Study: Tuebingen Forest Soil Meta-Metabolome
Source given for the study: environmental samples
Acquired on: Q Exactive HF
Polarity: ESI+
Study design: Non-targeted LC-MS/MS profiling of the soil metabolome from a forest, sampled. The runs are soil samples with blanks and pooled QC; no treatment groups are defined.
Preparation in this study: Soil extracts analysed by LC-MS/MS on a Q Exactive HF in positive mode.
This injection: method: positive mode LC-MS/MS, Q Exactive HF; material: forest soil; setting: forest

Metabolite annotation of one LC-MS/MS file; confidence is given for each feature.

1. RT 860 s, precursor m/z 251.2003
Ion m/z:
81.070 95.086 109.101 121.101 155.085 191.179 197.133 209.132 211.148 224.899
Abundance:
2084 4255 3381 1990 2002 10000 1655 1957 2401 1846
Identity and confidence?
Ion C16H27O2+, likely [M+H]+ of C16H26O2; structure open. (p = 0.95).
Chance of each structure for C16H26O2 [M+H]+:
- Sclareolide, CC1(C)CCCC2(C)C1CCC1(C)OC(=O)CC12 0.37
- CC1CCC2C(C)(C)CCCC23CC(=O)OC13C 0.04
- CC1CC2C(C)(C)CCCC2(C)C2CC(=O)OC12 0.04
- CC1CCCC2(C)C1CCC(C)C21CCC(=O)O1 0.03
- not listed 0.52
Fragment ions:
- m/z 81.070 C6H9+
- m/z 95.086 C7H11+
- m/z 109.101 C8H13+
- m/z 191.179 C14H23+

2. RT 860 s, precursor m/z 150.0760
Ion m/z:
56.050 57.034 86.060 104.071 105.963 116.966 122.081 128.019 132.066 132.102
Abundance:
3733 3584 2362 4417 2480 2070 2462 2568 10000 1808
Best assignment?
Ion C5H12NO4+, likely [M+H]+ of C5H11NO4; structure open. (p = 0.93).
Fragment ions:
- m/z 56.050 C3H6N+
- m/z 57.034 C3H5O+
- m/z 86.060 C4H8NO+
- m/z 104.071 C4H10NO2+
- m/z 122.081 C4H12NO3+
- m/z 132.066 C5H10NO3+

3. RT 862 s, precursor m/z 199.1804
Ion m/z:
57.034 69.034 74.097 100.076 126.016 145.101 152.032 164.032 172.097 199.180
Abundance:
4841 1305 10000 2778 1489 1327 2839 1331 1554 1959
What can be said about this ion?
Ion C11H23N2O+, likely [M+H]+ of C11H22N2O; structure open. Class: Organic carbonic acids and derivatives. (p = 0.94).
Chance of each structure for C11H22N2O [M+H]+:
- 3-cyclohexyl-1,1-diethylurea, CCN(CC)C(=O)NC1CCCCC1 0.29
- not listed 0.71
Fragment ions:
- m/z 57.034 C3H5O+
- m/z 69.034 C4H5O+
- m/z 74.097 C4H12N+
- m/z 100.076 C5H10NO+
- m/z 199.180 C11H23N2O+ precursor

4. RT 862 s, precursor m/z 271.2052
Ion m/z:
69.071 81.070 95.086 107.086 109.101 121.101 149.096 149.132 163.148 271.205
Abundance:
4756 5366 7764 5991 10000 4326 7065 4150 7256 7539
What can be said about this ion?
Composition C19H27O+; not identified further. Possibly formed in the source. (p = 1.00).
Fragment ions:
- m/z 69.071 C5H9+
- m/z 81.070 C6H9+
- m/z 95.086 C7H11+
- m/z 107.086 C8H11+
- m/z 109.101 C8H13+
- m/z 149.096 C10H13O+
- m/z 163.148 C12H19+
- m/z 271.205 C19H27O+ precursor

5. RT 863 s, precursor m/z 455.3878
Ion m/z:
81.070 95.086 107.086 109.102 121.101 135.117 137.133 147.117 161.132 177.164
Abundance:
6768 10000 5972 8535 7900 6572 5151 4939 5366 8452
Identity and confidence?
Composition C31H51O2+; not identified further. Class: Prenol lipids. (p = 1.00).
Fragment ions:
- m/z 81.070 C6H9+
- m/z 95.086 C7H11+
- m/z 107.086 C8H11+
- m/z 109.102 C8H13+
- m/z 137.133 C10H17+
- m/z 177.164 C13H21+

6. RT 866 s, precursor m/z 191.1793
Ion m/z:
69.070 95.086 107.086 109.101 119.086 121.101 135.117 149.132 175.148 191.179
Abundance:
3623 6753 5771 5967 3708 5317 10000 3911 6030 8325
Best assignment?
Composition C14H23+; not identified further. (p = 1.00).
Fragment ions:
- m/z 69.070 C5H9+
- m/z 95.086 C7H11+
- m/z 107.086 C8H11+
- m/z 109.101 C8H13+
- m/z 119.086 C9H11+
- m/z 175.148 C13H19+
- m/z 191.179 C14H23+ precursor

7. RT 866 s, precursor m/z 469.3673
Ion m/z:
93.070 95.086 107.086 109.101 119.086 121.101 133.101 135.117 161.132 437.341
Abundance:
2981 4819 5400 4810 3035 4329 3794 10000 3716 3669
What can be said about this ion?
Composition C31H49O3+; not identified further. (p = 1.00).
Fragment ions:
- m/z 93.070 C7H9+
- m/z 95.086 C7H11+
- m/z 107.086 C8H11+
- m/z 109.101 C8H13+
- m/z 119.086 C9H11+
- m/z 437.341 C30H45O2+

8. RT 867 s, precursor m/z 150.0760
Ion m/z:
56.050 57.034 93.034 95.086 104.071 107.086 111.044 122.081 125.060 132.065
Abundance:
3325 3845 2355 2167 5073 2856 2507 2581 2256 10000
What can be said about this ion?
Ion C5H12NO4+, likely [M+H]+ of C5H11NO4; structure open. (p = 0.93).
Fragment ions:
- m/z 56.050 C3H6N+
- m/z 57.034 C3H5O+
- m/z 104.071 C4H10NO2+
- m/z 122.081 C4H12NO3+
- m/z 132.065 C5H10NO3+

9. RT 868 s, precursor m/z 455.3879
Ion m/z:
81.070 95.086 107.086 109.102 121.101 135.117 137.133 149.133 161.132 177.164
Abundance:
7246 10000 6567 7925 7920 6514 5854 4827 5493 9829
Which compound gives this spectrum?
Composition C31H51O2+; not identified further. Class: Prenol lipids. (p = 1.00).
Fragment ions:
- m/z 81.070 C6H9+
- m/z 95.086 C7H11+
- m/z 107.086 C8H11+
- m/z 109.102 C8H13+
- m/z 137.133 C10H17+
- m/z 177.164 C13H21+

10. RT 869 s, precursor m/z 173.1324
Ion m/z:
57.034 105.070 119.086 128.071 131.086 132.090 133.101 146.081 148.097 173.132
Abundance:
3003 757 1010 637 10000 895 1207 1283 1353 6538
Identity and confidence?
Composition C13H17+; not identified further. Possibly formed in the source. (p = 0.97).
Fragment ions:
- m/z 105.070 C8H9+
- m/z 119.086 C9H11+

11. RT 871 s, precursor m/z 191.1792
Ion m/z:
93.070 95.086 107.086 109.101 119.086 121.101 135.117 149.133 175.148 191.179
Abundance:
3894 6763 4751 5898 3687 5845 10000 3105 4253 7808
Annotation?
Composition C14H23+; not identified further. (p = 1.00).
Fragment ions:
- m/z 93.070 C7H9+
- m/z 95.086 C7H11+
- m/z 107.086 C8H11+
- m/z 109.101 C8H13+
- m/z 119.086 C9H11+
- m/z 175.148 C13H19+
- m/z 191.179 C14H23+ precursor

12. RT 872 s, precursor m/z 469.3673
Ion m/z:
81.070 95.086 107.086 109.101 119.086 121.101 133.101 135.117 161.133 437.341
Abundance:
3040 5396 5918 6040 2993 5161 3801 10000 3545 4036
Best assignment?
Composition C31H49O3+; not identified further. (p = 1.00).
Fragment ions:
- m/z 81.070 C6H9+
- m/z 95.086 C7H11+
- m/z 107.086 C8H11+
- m/z 109.101 C8H13+
- m/z 119.086 C9H11+
- m/z 437.341 C30H45O2+

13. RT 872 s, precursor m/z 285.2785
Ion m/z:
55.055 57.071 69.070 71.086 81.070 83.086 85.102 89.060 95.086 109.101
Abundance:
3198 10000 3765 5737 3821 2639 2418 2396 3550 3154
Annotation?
Ion C18H37O2+, likely [M+H]+ of C18H36O2; structure open. (p = 0.92).
Fragment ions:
- m/z 55.055 C4H7+
- m/z 57.071 C4H9+
- m/z 69.070 C5H9+
- m/z 71.086 C5H11+
- m/z 81.070 C6H9+
- m/z 83.086 C6H11+
- m/z 85.102 C6H13+
- m/z 95.086 C7H11+
- m/z 109.101 C8H13+

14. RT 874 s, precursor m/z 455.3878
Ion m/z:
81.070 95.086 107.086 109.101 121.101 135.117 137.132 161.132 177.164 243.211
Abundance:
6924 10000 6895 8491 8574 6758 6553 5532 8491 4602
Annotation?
Composition C31H51O2+; not identified further. Class: Prenol lipids. (p = 1.00).
Fragment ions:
- m/z 81.070 C6H9+
- m/z 95.086 C7H11+
- m/z 107.086 C8H11+
- m/z 109.101 C8H13+
- m/z 137.132 C10H17+
- m/z 177.164 C13H21+
- m/z 243.211 C18H27+

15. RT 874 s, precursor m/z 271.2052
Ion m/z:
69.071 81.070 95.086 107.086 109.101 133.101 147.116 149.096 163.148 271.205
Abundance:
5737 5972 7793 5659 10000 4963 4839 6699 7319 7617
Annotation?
Composition C19H27O+; not identified further. Possibly formed in the source. (p = 1.00).
Fragment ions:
- m/z 69.071 C5H9+
- m/z 81.070 C6H9+
- m/z 95.086 C7H11+
- m/z 107.086 C8H11+
- m/z 109.101 C8H13+
- m/z 149.096 C10H13O+
- m/z 163.148 C12H19+
- m/z 271.205 C19H27O+ precursor

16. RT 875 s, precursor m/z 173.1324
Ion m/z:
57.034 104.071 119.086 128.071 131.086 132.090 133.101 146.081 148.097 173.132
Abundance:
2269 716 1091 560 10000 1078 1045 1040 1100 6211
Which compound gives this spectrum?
Composition C13H17+; not identified further. (p = 0.97).
Chance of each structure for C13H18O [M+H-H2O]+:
- 4-(4-propan-2-ylphenyl)but-3-en-2-ol, CC(O)C=Cc1ccc(C(C)C)cc1 0.09
- 2-methyl-3-(4-propan-2-ylphenyl)prop-2-en-1-ol, CC(=Cc1ccc(C(C)C)cc1)CO 0.05
- not listed 0.86
Fragment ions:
- m/z 119.086 C9H11+

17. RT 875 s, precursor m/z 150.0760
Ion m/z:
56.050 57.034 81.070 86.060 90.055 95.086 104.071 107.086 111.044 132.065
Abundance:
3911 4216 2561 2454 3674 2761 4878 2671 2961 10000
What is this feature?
Ion C5H12NO4+, likely [M+H]+ of C5H11NO4; structure open. (p = 0.93).
Fragment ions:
- m/z 56.050 C3H6N+
- m/z 57.034 C3H5O+
- m/z 86.060 C4H8NO+
- m/z 90.055 C3H8NO2+
- m/z 104.071 C4H10NO2+
- m/z 132.065 C5H10NO3+

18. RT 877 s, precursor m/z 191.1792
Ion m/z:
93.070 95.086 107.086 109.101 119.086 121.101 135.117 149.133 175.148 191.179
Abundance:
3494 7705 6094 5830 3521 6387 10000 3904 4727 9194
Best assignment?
Composition C14H23+; not identified further. (p = 1.00).
Fragment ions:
- m/z 93.070 C7H9+
- m/z 95.086 C7H11+
- m/z 107.086 C8H11+
- m/z 109.101 C8H13+
- m/z 119.086 C9H11+
- m/z 175.148 C13H19+
- m/z 191.179 C14H23+ precursor

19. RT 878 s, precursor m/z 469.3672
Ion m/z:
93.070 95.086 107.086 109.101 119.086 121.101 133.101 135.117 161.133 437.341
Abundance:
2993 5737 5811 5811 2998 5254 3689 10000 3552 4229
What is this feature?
Composition C31H49O3+; not identified further. (p = 1.00).
Fragment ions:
- m/z 93.070 C7H9+
- m/z 95.086 C7H11+
- m/z 107.086 C8H11+
- m/z 109.101 C8H13+
- m/z 119.086 C9H11+
- m/z 437.341 C30H45O2+

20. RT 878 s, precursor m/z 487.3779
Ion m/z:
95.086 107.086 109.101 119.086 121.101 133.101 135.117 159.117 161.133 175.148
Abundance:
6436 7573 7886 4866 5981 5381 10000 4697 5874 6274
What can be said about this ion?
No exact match. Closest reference: Panaxatriol, CC1(C)CCCC(C)(C2CCC3(C)C2C(O)CC2C4(C)CCC(O)C(C)(C)C4C(O)CC23C)O1 ([M+H-H2O]+ 459.3833), shifted by +27.9949 (+CO). 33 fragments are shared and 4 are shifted. Ion formula C31H51O4+. The formula is firmer than the structure.
Fragment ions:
- m/z 95.086 C7H11+
- m/z 107.086 C8H11+
- m/z 109.101 C8H13+
- m/z 119.086 C9H11+
- m/z 175.148 C13H19+

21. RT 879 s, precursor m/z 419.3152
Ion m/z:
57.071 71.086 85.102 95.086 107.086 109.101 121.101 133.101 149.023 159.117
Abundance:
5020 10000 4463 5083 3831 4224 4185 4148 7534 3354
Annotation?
Ion C26H43O4+, likely [M+H]+ of C26H42O4; structure open. Class: Benzene and substituted derivatives. (p = 0.93).
Chance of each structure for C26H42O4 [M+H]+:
- Diisononyl phthalate, CC(C)CCCCCCOC(=O)c1ccccc1C(=O)OCCCCCCC(C)C 0.08
- Maxacalcitol, C=C1C(=CC=C2CCCC3(C)C2CCC3C(C)OCCC(C)(C)O)CC(O)CC1O 0.04
- not listed 0.88
Fragment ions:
- m/z 57.071 C4H9+
- m/z 71.086 C5H11+
- m/z 85.102 C6H13+
- m/z 95.086 C7H11+
- m/z 107.086 C8H11+
- m/z 109.101 C8H13+
- m/z 149.023 C8H5O3+

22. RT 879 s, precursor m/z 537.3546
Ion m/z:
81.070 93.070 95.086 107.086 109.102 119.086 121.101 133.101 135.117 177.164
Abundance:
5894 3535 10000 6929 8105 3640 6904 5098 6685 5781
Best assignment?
Composition C32H50NaO5+; not identified further. This ion alone may not settle the call. (p = 0.94).
Fragment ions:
- m/z 81.070 C6H9+
- m/z 93.070 C7H9+
- m/z 95.086 C7H11+
- m/z 107.086 C8H11+
- m/z 109.102 C8H13+
- m/z 119.086 C9H11+
- m/z 177.164 C13H21+

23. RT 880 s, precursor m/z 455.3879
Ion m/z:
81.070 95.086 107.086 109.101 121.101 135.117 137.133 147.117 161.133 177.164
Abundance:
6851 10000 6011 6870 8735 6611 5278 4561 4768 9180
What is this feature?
Composition C31H51O2+; not identified further. Class: Prenol lipids. (p = 1.00).
Fragment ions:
- m/z 81.070 C6H9+
- m/z 95.086 C7H11+
- m/z 107.086 C8H11+
- m/z 109.101 C8H13+
- m/z 137.133 C10H17+
- m/z 177.164 C13H21+

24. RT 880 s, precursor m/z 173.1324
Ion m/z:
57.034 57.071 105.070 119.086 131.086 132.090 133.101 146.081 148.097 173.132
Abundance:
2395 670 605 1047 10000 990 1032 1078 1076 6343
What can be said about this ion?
Composition C13H17+; not identified further. (p = 0.97).
Chance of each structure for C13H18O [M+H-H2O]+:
- 4-(4-propan-2-ylphenyl)but-3-en-2-ol, CC(O)C=Cc1ccc(C(C)C)cc1 0.09
- 2-methyl-3-(4-propan-2-ylphenyl)prop-2-en-1-ol, CC(=Cc1ccc(C(C)C)cc1)CO 0.05
- not listed 0.86
Fragment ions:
- m/z 57.071 C4H9+
- m/z 105.070 C8H9+
- m/z 119.086 C9H11+

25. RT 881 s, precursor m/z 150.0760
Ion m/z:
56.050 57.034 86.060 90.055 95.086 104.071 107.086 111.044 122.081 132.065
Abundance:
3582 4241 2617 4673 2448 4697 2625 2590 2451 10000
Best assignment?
Composition C5H12NO4+; not identified further. (p = 0.99).
Fragment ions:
- m/z 56.050 C3H6N+
- m/z 57.034 C3H5O+
- m/z 86.060 C4H8NO+
- m/z 90.055 C3H8NO2+
- m/z 104.071 C4H10NO2+
- m/z 122.081 C4H12NO3+
- m/z 132.065 C5H10NO3+

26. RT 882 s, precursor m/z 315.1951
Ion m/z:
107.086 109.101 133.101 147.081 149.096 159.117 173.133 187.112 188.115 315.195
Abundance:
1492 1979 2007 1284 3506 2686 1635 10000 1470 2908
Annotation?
Composition C20H27O3+; not identified further. Class: Prenol lipids. (p = 1.00).
Fragment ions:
- m/z 107.086 C8H11+
- m/z 109.101 C8H13+
- m/z 147.081 C10H11O+
- m/z 149.096 C10H13O+
- m/z 187.112 C13H15O+
- m/z 315.195 C20H27O3+ precursor

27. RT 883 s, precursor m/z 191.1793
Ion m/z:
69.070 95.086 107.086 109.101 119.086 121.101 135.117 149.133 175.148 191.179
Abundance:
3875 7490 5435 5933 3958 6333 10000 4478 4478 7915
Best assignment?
Composition C14H23+; not identified further. (p = 1.00).
Fragment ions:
- m/z 69.070 C5H9+
- m/z 95.086 C7H11+
- m/z 107.086 C8H11+
- m/z 109.101 C8H13+
- m/z 119.086 C9H11+
- m/z 175.148 C13H19+
- m/z 191.179 C14H23+ precursor

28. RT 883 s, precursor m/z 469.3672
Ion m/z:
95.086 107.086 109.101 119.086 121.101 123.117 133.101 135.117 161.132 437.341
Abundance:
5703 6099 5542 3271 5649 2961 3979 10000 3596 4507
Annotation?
Ion C31H49O3+, likely [M+H]+ of C31H48O3; structure open. (p = 0.83).
Fragment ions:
- m/z 95.086 C7H11+
- m/z 107.086 C8H11+
- m/z 109.101 C8H13+
- m/z 119.086 C9H11+
- m/z 437.341 C30H45O2+

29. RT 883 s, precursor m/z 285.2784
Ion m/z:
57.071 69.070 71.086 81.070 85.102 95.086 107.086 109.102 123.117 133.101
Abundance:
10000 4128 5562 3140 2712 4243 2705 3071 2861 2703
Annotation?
Ion C18H37O2+, likely [M+H]+ of C18H36O2; structure open. (p = 0.91).
Fragment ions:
- m/z 57.071 C4H9+
- m/z 69.070 C5H9+
- m/z 71.086 C5H11+
- m/z 81.070 C6H9+
- m/z 85.102 C6H13+
- m/z 95.086 C7H11+
- m/z 107.086 C8H11+
- m/z 109.102 C8H13+

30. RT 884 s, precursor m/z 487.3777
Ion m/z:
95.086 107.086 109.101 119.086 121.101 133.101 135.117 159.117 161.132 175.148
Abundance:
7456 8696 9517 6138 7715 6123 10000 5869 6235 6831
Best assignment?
Level 3: related to the [M+H-H2O]+ ion of Panaxatriol, CC1(C)CCCC(C)(C2CCC3(C)C2C(O)CC2C4(C)CCC(O)C(C)(C)C4C(O)CC23C)O1, with +CO (+27.9949 Da). (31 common, 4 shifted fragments) Ion formula C31H51O4+. The link is tentative.
Fragment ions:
- m/z 95.086 C7H11+
- m/z 107.086 C8H11+
- m/z 109.101 C8H13+
- m/z 119.086 C9H11+
- m/z 175.148 C13H19+

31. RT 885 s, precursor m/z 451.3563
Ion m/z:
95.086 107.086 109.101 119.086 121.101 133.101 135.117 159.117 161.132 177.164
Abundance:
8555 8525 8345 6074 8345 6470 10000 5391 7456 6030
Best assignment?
Composition C31H47O2+; not identified further. Class: Prenol lipids. (p = 1.00).
Fragment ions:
- m/z 95.086 C7H11+
- m/z 107.086 C8H11+
- m/z 109.101 C8H13+
- m/z 119.086 C9H11+
- m/z 177.164 C13H21+

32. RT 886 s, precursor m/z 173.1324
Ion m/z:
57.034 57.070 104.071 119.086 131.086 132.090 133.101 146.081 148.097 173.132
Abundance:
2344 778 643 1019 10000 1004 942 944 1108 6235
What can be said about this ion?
Composition C13H17+; not identified further. (p = 0.97).
Chance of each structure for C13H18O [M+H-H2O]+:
- 4-(4-propan-2-ylphenyl)but-3-en-2-ol, CC(O)C=Cc1ccc(C(C)C)cc1 0.09
- 2-methyl-3-(4-propan-2-ylphenyl)prop-2-en-1-ol, CC(=Cc1ccc(C(C)C)cc1)CO 0.05
- not listed 0.86
Fragment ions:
- m/z 57.070 C4H9+
- m/z 119.086 C9H11+

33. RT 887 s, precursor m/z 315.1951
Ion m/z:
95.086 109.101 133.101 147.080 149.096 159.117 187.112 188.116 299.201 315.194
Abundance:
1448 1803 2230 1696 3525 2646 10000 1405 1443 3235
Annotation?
Composition C20H27O3+; not identified further. Class: Prenol lipids. (p = 1.00).
Fragment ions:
- m/z 95.086 C7H11+
- m/z 109.101 C8H13+
- m/z 147.080 C10H11O+
- m/z 149.096 C10H13O+
- m/z 187.112 C13H15O+
- m/z 315.194 C20H27O3+ precursor

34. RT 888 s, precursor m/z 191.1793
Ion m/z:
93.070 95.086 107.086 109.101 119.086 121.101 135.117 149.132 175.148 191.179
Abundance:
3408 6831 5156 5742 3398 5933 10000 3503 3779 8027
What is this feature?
Composition C14H23+; not identified further. (p = 1.00).
Fragment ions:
- m/z 93.070 C7H9+
- m/z 95.086 C7H11+
- m/z 107.086 C8H11+
- m/z 109.101 C8H13+
- m/z 119.086 C9H11+
- m/z 175.148 C13H19+
- m/z 191.179 C14H23+ precursor

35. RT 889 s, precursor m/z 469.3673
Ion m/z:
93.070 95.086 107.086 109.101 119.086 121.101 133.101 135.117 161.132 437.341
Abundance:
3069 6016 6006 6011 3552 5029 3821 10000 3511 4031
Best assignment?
Composition C31H49O3+; not identified further. (p = 1.00).
Fragment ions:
- m/z 93.070 C7H9+
- m/z 95.086 C7H11+
- m/z 107.086 C8H11+
- m/z 109.101 C8H13+
- m/z 119.086 C9H11+
- m/z 437.341 C30H45O2+

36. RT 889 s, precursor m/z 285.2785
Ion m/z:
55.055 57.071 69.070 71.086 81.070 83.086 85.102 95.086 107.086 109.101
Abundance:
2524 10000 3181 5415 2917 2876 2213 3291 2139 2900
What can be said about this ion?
Ion C18H37O2+, likely [M+H]+ of C18H36O2; structure open. (p = 0.92).
Fragment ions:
- m/z 55.055 C4H7+
- m/z 57.071 C4H9+
- m/z 69.070 C5H9+
- m/z 71.086 C5H11+
- m/z 81.070 C6H9+
- m/z 83.086 C6H11+
- m/z 85.102 C6H13+
- m/z 95.086 C7H11+
- m/z 107.086 C8H11+
- m/z 109.101 C8H13+

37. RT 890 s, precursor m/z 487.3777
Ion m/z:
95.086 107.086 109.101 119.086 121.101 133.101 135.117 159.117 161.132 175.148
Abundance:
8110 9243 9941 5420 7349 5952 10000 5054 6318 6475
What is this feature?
Level 3: related to the [M+H-H2O]+ ion of Panaxatriol, CC1(C)CCCC(C)(C2CCC3(C)C2C(O)CC2C4(C)CCC(O)C(C)(C)C4C(O)CC23C)O1, with +CO (+27.9949 Da). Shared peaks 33, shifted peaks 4. That gives C31H51O4+. The formula is firmer than the structure.
Fragment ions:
- m/z 95.086 C7H11+
- m/z 107.086 C8H11+
- m/z 109.101 C8H13+
- m/z 119.086 C9H11+
- m/z 175.148 C13H19+

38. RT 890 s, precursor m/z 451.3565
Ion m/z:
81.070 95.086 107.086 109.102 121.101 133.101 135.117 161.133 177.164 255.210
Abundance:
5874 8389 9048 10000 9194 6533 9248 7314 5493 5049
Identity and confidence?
Composition C31H47O2+; not identified further. (p = 1.00).
Fragment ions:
- m/z 81.070 C6H9+
- m/z 95.086 C7H11+
- m/z 107.086 C8H11+
- m/z 109.102 C8H13+
- m/z 177.164 C13H21+
- m/z 255.210 C19H27+
